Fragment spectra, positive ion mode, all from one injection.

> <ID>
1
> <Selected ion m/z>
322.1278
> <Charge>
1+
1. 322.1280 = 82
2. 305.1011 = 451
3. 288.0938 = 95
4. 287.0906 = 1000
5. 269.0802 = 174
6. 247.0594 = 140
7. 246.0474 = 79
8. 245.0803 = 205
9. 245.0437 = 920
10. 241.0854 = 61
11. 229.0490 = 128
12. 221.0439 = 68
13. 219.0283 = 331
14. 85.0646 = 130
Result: Fragment formulas: 305.1011 C16H17O6+, 287.0906 C16H15O5+, 245.0437 C13H9O5+. Likely formula C16H16O6 ([M+NH4]+, ion C16H20NO6+). Estimated probability 0.99. Elutes at 2.9 min.

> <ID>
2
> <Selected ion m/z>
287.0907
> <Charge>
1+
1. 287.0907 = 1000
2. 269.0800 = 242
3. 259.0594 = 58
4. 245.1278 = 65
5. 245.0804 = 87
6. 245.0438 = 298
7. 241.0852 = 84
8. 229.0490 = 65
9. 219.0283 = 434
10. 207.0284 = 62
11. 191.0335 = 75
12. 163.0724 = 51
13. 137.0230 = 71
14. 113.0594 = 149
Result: Fragment formulas: 245.0438 C13H9O5+, 219.0283 C11H7O5+. The ion is C16H15O5+. Estimated probability 1.00. May be an in-source fragment of scan 1. Elutes at 3.0 min.

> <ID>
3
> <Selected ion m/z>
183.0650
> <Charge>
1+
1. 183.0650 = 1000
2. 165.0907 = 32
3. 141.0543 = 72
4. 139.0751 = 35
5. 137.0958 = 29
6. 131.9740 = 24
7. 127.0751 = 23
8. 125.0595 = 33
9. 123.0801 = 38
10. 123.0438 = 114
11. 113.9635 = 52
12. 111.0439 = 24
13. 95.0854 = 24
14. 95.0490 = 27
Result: Peaks explained: 141.0543 C7H9O3+, 139.0751 C8H11O2+, 125.0595 C7H9O2+, 123.0438 C7H7O2+, 111.0439 C6H7O2+, 95.0490 C6H7O+. The ion is C9H11O4+. Estimated probability 0.99. Elutes at 3.0 min.

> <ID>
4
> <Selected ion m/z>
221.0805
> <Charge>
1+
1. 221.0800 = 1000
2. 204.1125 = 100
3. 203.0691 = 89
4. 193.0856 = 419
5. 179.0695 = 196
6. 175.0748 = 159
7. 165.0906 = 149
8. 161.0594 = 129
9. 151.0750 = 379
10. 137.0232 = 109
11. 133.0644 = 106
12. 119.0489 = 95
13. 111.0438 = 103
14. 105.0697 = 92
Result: Main product ions: 193.0856 C11H13O3+, 179.0695 C10H11O3+, 151.0750 C9H11O2+. The ion is C12H13O4+. Estimated probability 1.00. Elutes at 3.0 min.

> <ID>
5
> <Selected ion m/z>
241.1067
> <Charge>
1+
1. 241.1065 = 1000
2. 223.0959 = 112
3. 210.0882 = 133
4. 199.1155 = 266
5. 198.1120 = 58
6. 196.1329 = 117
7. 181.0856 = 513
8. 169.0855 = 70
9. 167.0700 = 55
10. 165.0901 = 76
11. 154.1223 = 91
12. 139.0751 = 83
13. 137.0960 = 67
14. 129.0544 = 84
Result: Peaks explained: 223.0959 C12H15O4+, 181.0856 C10H13O3+, 169.0855 C9H13O3+, 165.0901 C10H13O2+, 139.0751 C8H11O2+, 129.0544 C6H9O3+. The ion is C12H17O5+. Estimated probability 0.99. Elutes at 3.0 min.
Ranked candidates for C12H16O5 [M+H]+: CMPF, CCCc1oc(CCC(=O)O)c(C(=O)O)c1C, p=0.14; 3,4-dimethyl-5-carboxyethyl-2-furanpropanoic acid, Cc1c(CCC(=O)O)oc(CCC(=O)O)c1C, p=0.06; something else, p=0.80

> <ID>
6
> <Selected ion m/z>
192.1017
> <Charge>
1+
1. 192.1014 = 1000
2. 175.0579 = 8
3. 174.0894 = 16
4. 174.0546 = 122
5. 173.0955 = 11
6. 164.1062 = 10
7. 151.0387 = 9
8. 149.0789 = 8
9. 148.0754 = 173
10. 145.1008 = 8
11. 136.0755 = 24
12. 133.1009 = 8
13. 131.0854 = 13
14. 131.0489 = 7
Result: Peaks explained: 164.1062 C10H14NO+, 148.0754 C9H10NO+, 136.0755 C8H10NO+, 133.1009 C10H13+, 131.0854 C10H11+. The ion is C11H14NO2+. Estimated probability 1.00. Elutes at 3.0 min.

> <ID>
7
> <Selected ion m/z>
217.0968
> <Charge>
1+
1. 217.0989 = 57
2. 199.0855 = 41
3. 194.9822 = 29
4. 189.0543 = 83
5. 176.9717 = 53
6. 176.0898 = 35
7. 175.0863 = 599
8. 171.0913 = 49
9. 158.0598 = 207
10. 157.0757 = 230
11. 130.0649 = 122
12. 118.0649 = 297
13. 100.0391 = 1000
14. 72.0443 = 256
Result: Fragment formulas: 175.0863 C10H11N2O+, 118.0649 C8H8N+, 100.0391 C4H6NO2+. The ion is C12H13N2O2+. Estimated probability 1.00. Elutes at 3.1 min.

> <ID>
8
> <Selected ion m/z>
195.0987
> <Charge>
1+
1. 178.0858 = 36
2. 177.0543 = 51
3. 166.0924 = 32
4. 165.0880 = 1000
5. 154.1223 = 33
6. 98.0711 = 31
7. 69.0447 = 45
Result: The ion is C7H11N6O+. May be an in-source fragment. Estimated probability 0.91. Elutes at 3.1 min.

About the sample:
Organism: Alternaria
MS platform: Q Exactive
Preparation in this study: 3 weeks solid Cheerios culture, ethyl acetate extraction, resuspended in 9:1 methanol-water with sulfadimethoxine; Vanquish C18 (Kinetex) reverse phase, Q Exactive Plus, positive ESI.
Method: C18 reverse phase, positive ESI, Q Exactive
Material: fungal culture extract
Extract: ethyl acetate
Time: 3 weeks
Study: Chemical and Genetic Fungal Diversity
Keywords: LCMS, ALTERNARIA
MassIVE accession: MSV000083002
